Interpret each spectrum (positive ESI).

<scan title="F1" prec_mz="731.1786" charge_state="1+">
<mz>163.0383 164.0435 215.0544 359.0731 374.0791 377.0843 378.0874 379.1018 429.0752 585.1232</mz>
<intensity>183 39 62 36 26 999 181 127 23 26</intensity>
<annotation>"C9H7O3+" "" "C9H11O6+" "" "" "C16H18NaO9+" "" "" "" ""</annotation>
</scan>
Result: Composition C32H36NaO18+; not identified further. Class: Organooxygen compounds. Retention time: 92 s.

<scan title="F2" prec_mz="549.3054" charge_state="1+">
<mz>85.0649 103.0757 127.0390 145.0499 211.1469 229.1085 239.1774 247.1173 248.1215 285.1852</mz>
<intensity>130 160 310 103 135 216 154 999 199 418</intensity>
<annotation>"C5H9O+" "C5H11O2+" "C6H7O3+" "C6H9O4+" "" "" "" "C11H19O6+" "" "C19H25O2+"</annotation>
</scan>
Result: Composition C30H45O9+; not identified further. Class: Prenol lipids. Retention time: 301 s.
Chance of each structure for C30H46O10 [M+H-H2O]+: C=C1C2CCC3C4(C)CC(OC5OC(CO)C(O)C(O)C5OC(=O)CC(C)C)CC(C(=O)O)C4CCC3(C2)C1O: 0.08; C=C1C2CCC3C4(C)CC(OC5OC(COC(=O)CC(C)C)C(O)C(O)C5O)CC(C(=O)O)C4CCC3(C2)C1O: 0.06; something else: 0.86

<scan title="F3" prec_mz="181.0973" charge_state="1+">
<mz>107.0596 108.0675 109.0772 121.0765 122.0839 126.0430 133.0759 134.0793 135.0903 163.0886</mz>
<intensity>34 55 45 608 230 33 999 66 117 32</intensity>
<annotation>"" "" "" "C7H9N2+ (C2H4O2 lost)" "C7H10N2+•" "" "C8H9N2+ (CH4O2 lost)" "" "" ""</annotation>
</scan>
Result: Composition C9H13N2O2+; not identified further. Retention time: 63 s.

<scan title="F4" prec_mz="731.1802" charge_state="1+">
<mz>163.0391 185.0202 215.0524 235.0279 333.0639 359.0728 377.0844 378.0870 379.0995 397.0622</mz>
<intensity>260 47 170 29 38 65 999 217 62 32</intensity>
<annotation>"C9H7O3+" "C9H6NaO3+" "C7H12NaO6+" "" "" "C16H16NaO8+" "C16H18NaO9+" "" "C16H20NaO9+" ""</annotation>
</scan>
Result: Composition C32H36NaO18+; not identified further. Class: Organooxygen compounds. Retention time: 52 s.

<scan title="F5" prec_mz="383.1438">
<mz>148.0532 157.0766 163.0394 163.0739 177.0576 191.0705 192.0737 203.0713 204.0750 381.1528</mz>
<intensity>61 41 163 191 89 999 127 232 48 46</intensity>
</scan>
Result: Not annotated. Retention time: 232 s.

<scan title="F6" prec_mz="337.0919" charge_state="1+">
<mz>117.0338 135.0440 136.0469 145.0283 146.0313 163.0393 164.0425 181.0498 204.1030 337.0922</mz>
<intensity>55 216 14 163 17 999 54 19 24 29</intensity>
<annotation>"C8H5O+" "C8H7O2+" "" "C9H5O2+" "" "C9H7O3+" "" "" "" "C16H17O8+ precursor"</annotation>
</scan>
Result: Ion C16H17O8+, likely [M+H]+ of C16H16O8; structure open. Retention time: 203 s.
Chance of each structure for C16H16O8 [M+H]+: Dactylifric acid, O=C(C=Cc1ccc(O)c(O)c1)OC1C=C(C(=O)O)CC(O)C1O: 0.14; 3-Caffeoylquinic acid lactone, O=C(C=Cc1ccc(O)c(O)c1)OC1CC2(O)CC(OC2=O)C1O: 0.09; 4-o-caffeoylshikimic acid, O=C(C=Cc1ccc(O)c(O)c1)OC1C(O)C=C(C(=O)O)CC1O: 0.07; O=C(C=Cc1ccc(O)c(O)c1)OC12CC(O)C(O)C(C1)OC2=O: 0.05; something else: 0.65

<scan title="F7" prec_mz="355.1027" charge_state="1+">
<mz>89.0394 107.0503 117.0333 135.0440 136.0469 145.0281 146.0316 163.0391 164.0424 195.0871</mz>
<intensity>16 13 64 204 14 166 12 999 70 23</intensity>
<annotation>"C7H5+" "" "C8H5O+" "C8H7O2+" "" "C9H5O2+" "" "C9H7O3+" "" ""</annotation>
</scan>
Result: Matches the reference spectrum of Chlorogenic Acid. Formula C16H18O9, ion [M+H]+, structure O=C(C=Cc1ccc(O)c(O)c1)OC1CC(O)(C(=O)O)CC(O)C1O. Alternative with the same formula: Cryptochlorogenic acid (O=C(C=Cc1ccc(O)c(O)c1)OC1C(O)CC(O)(C(=O)O)CC1O). (Organic oxygen compounds > Organooxygen compounds). Retention time: 53 s.

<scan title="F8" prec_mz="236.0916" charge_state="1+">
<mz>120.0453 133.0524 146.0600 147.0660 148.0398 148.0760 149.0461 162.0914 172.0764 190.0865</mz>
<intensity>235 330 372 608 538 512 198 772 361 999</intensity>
<annotation>"C7H6NO+" "C8H7NO+•" "C9H8NO+ (C3H6O3 lost)" "C6H11O4+ (C6H3N lost)" "C8H6NO2+ (C4H8O2 lost)" "C9H10NO+ (C3H4O3 lost)" "" "C10H12NO+ (C2H2O3 lost)" "C11H10NO+ (CH2O2 + H2O lost)" "C11H12NO2+ (CH2O2 lost)"</annotation>
</scan>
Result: Ion C12H14NO4+, likely [M+H]+ of C12H13NO4; structure open. Retention time: 196 s.

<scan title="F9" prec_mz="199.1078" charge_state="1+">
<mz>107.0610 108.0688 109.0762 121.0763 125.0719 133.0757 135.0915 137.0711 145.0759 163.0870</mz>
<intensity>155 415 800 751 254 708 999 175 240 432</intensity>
<annotation>"C6H7N2+ (C3H8O3 lost)" "C6H8N2+•" "C6H9N2+ (C3H6O3 lost)" "C7H9N2+ (C2H6O3 lost)" "C6H9N2O+ (C3H6O2 lost)" "C8H9N2+ (CH6O3 lost)" "C8H11N2+ (CH2O2 + H2O lost)" "C7H9N2O+ (C2H6O2 lost)" "C9H9N2+ (3 H2O lost)" "C9H11N2O+ (2 H2O lost)"</annotation>
</scan>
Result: Ion C9H15N2O3+, likely [M+H]+ of C9H14N2O3; structure open. Class: Diazines. Retention time: 28 s.
Chance of each structure for C9H14N2O3 [M+H]+: 2-Methyl-3-(2',3',4'-trihydroxybutyl)pyrazine, Cc1nccnc1CC(O)C(O)CO: 0.36; 4-(6-methylpyrazin-2-yl)butane-1,2,3-triol, Cc1cncc(CC(O)C(O)CO)n1: 0.17; something else: 0.47

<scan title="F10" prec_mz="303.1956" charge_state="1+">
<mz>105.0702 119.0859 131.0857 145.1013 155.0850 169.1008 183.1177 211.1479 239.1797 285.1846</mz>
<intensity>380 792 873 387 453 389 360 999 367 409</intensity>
<annotation>"C8H9+" "C9H11+" "C10H11+" "C11H13+" "C12H11+" "C13H13+" "C14H15+" "C16H19+ (C3H8O3 lost)" "C18H23+ (CH2O2 + H2O lost)" "C19H25O2+ (H2O lost)"</annotation>
</scan>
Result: Composition C19H27O3+; not identified further. Retention time: 224 s.

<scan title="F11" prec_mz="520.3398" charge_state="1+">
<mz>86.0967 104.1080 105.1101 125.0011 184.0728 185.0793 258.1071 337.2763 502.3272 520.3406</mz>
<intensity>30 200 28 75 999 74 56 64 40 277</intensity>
<annotation>"" "C5H14NO+" "" "" "C5H15NO4P+" "" "" "" "" "C26H51NO7P+ precursor"</annotation>
</scan>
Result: LPC 18:2, C26H50NO7P, [M+H]+; lysophosphatidylcholine by its class-specific fragments. The chain is known only by its carbons and double bonds. Retention time: 408 s.

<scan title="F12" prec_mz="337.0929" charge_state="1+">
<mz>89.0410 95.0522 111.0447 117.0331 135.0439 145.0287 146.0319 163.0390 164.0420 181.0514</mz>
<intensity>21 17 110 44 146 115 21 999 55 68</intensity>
<annotation>"" "" "C6H7O2+" "C8H5O+" "C8H7O2+" "C9H5O2+" "" "C9H7O3+" "" ""</annotation>
</scan>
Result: Ion C16H17O8+, likely [M+H]+ of C16H16O8; structure open. Class: Cinnamic acids and derivatives. Retention time: 160 s.
Chance of each structure for C16H16O8 [M+H]+: Dactylifric acid, O=C(C=Cc1ccc(O)c(O)c1)OC1C=C(C(=O)O)CC(O)C1O: 0.14; 3-Caffeoylquinic acid lactone, O=C(C=Cc1ccc(O)c(O)c1)OC1CC2(O)CC(OC2=O)C1O: 0.09; 4-o-caffeoylshikimic acid, O=C(C=Cc1ccc(O)c(O)c1)OC1C(O)C=C(C(=O)O)CC1O: 0.07; O=C(C=Cc1ccc(O)c(O)c1)OC12CC(O)C(O)C(C1)OC2=O: 0.05; something else: 0.65

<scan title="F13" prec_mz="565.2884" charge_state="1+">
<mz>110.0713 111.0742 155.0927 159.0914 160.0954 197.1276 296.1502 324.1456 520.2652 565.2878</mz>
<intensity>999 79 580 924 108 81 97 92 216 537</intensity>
<annotation>"C5H8N3+" "" "C6H11N4O+" "C10H11N2+" "" "" "" "C17H18N5O2+" "C27H34N7O4+ (CH3NO lost)" "C28H37N8O5+ precursor"</annotation>
</scan>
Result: Ion C28H37N8O5+, likely [M+H]+ of C28H36N8O5; structure open. Retention time: 228 s.
Chance of each structure for C28H36N8O5 [M+H]+: CC(C)CC(NC(=O)C1CCC(=O)N1)C(=O)NC(Cc1c[nH]c2ccccc12)C(=O)NC(Cc1cnc[nH]1)C(N)=O (in silico): 0.12; CCC(C)C(NC(=O)C1CCC(=O)N1)C(=O)NC(Cc1c[nH]c2ccccc12)C(=O)NC(Cc1cnc[nH]1)C(N)=O (in silico): 0.06; something else: 0.82

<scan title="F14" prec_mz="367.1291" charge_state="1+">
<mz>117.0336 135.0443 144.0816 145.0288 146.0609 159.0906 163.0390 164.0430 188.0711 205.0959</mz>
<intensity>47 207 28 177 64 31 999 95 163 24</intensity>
<annotation>"C8H5O+" "C8H7O2+ (*C=Cc1ccc(O)c(O)c1)" "C10H10N+" "C9H5O2+" "C9H8NO+" "" "C9H7O3+ caffeoyl acylium" "" "C11H10NO2+ (*C(Cc1c[nH]c2ccccc12)C(=O)O)" ""</annotation>
</scan>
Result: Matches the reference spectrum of N-Caffeoyltryptophan. Formula C20H18N2O5, ion [M+H]+, structure C(=O)(C=Cc1ccc(O)c(O)c1)NC(Cc1c[nH]c2ccccc12)C(=O)O. Retention time: 267 s.

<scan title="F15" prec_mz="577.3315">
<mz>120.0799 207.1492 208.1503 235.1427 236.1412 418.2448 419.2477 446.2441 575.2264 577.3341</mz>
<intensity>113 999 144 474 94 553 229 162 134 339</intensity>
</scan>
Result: No annotation. Retention time: 316 s.

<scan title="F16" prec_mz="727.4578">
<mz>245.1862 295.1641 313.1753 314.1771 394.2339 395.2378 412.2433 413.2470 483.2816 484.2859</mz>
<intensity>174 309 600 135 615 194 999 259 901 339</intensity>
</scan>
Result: No annotation. Retention time: 363 s.

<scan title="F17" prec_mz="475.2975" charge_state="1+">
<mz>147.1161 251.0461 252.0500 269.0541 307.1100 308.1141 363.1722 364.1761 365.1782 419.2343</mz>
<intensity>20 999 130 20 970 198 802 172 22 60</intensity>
<annotation>"" "C12H12O4P+" "" "" "C16H20O4P+" "" "C20H28O4P+" "" "" "C24H36O4P+ (C4H8 lost)"</annotation>
</scan>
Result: Ion C28H44O4P+, likely [M+H]+ of C28H43O4P; structure open. Class: Organic phosphoric acids and derivatives. Retention time: 491 s.
Chance of each structure for C28H43O4P [M+H]+: bis(2,4-ditert-butylphenyl) hydrogen phosphate, CC(C)(C)c1ccc(OP(=O)(O)Oc2ccc(C(C)(C)C)cc2C(C)(C)C)c(C(C)(C)C)c1: 0.30; bis(2,6-ditert-butylphenyl) hydrogen phosphate, CC(C)(C)c1cccc(C(C)(C)C)c1OP(=O)(O)Oc1c(C(C)(C)C)cccc1C(C)(C)C: 0.07; CC(C)(C)CC(C)(C)c1ccc(OP(=O)(O)Oc2ccc(C(C)(C)CC(C)(C)C)cc2)cc1: 0.04; bis(3,5-ditert-butylphenyl) hydrogen phosphate, CC(C)(C)c1cc(OP(=O)(O)Oc2cc(C(C)(C)C)cc(C(C)(C)C)c2)cc(C(C)(C)C)c1: 0.03; something else: 0.56

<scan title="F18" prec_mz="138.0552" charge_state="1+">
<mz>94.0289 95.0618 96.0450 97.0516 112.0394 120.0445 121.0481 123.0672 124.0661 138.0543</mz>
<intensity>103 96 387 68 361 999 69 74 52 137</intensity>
<annotation>"C5H4NO+ (C2H4O lost)" "" "C5H6NO+ (C2H2O lost)" "" "C5H6NO2+ (C2H2 lost)" "C7H6NO+ (H2O lost)" "" "" "" "C7H8NO2+ precursor"</annotation>
</scan>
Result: Composition C7H8NO2+; not identified further. Retention time: 69 s.

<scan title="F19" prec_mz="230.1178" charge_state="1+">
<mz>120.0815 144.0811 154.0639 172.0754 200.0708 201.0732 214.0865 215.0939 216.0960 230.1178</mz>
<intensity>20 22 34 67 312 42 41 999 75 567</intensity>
<annotation>"" "" "" "C11H10NO+ (C3H6O lost)" "C12H10NO2+ (C2H6 lost)" "" "C13H12NO2+ (CH4 lost)" "C13H13NO2+•" "" "C14H16NO2+ precursor"</annotation>
</scan>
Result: Ion C14H16NO2+, likely [M+H]+ of C14H15NO2; structure open. Retention time: 37 s.

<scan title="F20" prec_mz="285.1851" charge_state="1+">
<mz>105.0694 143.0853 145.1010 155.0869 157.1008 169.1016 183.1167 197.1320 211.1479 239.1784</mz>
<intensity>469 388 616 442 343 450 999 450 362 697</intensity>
<annotation>"C8H9+" "C11H11+" "C11H13+" "" "C12H13+" "C13H13+" "C14H15+" "C15H17+ (C4H8O2 lost)" "C16H19+ (C3H6O2 lost)" ""</annotation>
</scan>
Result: Composition C19H25O2+; not identified further. Retention time: 225 s.

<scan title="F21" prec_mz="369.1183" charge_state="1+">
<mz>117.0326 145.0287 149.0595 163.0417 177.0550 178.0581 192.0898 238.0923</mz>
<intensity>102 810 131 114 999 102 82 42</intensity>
<annotation>"" "C9H5O2+" "C9H9O2+" "" "C10H9O3+" "" "" ""</annotation>
</scan>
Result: 3-O-Feruloylquinic acid, COc1cc(C=CC(=O)OC2CC(O)(C(=O)O)CC(O)C2O)ccc1O or a close isomer (C17H20O9, [M+H]+). Class: Organooxygen compounds. Retention time: 105 s.
Chance of each structure for C17H20O9 [M+H]+: 3-O-Feruloylquinic acid, COc1cc(C=CC(=O)OC2CC(O)(C(=O)O)CC(O)C2O)ccc1O: 0.34; COc1ccc(C=CC(=O)OC2CC(O)(C(=O)O)CC(O)C2O)cc1O: 0.08; 4-Feruloylquinic acid, COc1cc(C=CC(=O)OC2C(O)CC(O)(C(=O)O)CC2O)ccc1O: 0.04; something else: 0.54

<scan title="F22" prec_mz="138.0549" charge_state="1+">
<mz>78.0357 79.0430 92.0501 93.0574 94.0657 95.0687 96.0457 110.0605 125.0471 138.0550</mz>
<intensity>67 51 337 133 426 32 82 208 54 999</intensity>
<annotation>"" "" "C6H6N+ (CH2O2 lost)" "C6H7N+•" "C6H8N+ (CO2 lost)" "" "" "C6H8NO+ (CO lost)" "C6H7NO2+•" "C7H8NO2+ precursor"</annotation>
</scan>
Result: Composition C7H8NO2+; not identified further. Class: Pyridines and derivatives. Retention time: 15 s.

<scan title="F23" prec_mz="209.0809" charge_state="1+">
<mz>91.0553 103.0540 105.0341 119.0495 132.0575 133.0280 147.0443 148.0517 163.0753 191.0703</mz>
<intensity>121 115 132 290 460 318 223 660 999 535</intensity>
<annotation>"C7H7+ benzyl/tropylium" "C8H7+" "C7H5O+" "C8H7O+ (C3H6O3 lost)" "C9H8O+•" "C8H5O2+ (C3H8O2 lost)" "C9H7O2+ coumaroyl acylium" "C9H8O2+•" "C10H11O2+ (CH2O2 lost)" "C11H11O3+ (H2O lost)"</annotation>
</scan>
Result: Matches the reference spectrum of 3,4-Dimethoxycinnamic acid. Formula C11H12O4, ion [M+H]+, structure COc1ccc(C=CC(=O)O)cc1OC. Retention time: 256 s.

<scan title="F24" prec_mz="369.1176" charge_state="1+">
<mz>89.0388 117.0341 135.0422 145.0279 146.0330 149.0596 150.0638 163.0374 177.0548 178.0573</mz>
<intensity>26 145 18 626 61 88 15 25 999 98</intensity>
<annotation>"" "C8H5O+" "" "C9H5O2+" "" "C9H9O2+" "" "" "C10H9O3+" ""</annotation>
</scan>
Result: 3-O-Feruloylquinic acid, COc1cc(C=CC(=O)OC2CC(O)(C(=O)O)CC(O)C2O)ccc1O or a close isomer (C17H20O9, [M+H]+). Class: Organooxygen compounds. Retention time: 136 s.
Chance of each structure for C17H20O9 [M+H]+: 3-O-Feruloylquinic acid, COc1cc(C=CC(=O)OC2CC(O)(C(=O)O)CC(O)C2O)ccc1O: 0.35; COc1ccc(C=CC(=O)OC2CC(O)(C(=O)O)CC(O)C2O)cc1O: 0.08; 4-Feruloylquinic acid, COc1cc(C=CC(=O)OC2C(O)CC(O)(C(=O)O)CC2O)ccc1O: 0.04; something else: 0.53

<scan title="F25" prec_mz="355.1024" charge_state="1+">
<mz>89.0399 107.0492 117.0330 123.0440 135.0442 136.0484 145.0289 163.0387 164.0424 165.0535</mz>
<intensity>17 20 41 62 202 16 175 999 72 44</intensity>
<annotation>"" "C7H7O+" "C8H5O+" "" "C8H7O2+" "" "C9H5O2+" "C9H7O3+" "" ""</annotation>
</scan>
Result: Level 2: Chlorogenic Acid | C16H18O9 | [M+H]+ | O=C(C=Cc1ccc(O)c(O)c1)OC1CC(O)(C(=O)O)CC(O)C1O The spectrum does not separate it from Cryptochlorogenic acid (O=C(C=Cc1ccc(O)c(O)c1)OC1C(O)CC(O)(C(=O)O)CC1O). Retention time: 87 s.

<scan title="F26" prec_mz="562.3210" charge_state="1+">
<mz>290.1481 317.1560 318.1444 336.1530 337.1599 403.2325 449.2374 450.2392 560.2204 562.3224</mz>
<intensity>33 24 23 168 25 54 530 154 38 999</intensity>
<annotation>"C13H21N3NaO3+" "" "C16H20N3O4+" "" "" "C19H32N4NaO4+" "C20H34N4NaO6+" "" "" "C26H45N5NaO7+ precursor"</annotation>
</scan>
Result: Ion C26H45N5NaO7+, likely [M+Na]+ of C26H45N5O7; structure open. Retention time: 280 s.

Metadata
Source given for the study: food metagenome
Acquired on: maXis
Preparation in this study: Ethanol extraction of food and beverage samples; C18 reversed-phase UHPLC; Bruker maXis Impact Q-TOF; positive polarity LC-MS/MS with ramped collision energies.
Extract: ethanol
Method: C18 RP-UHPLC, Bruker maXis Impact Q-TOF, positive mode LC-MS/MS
Material: food and beverage
Project: Global Foodomics dataset 3500
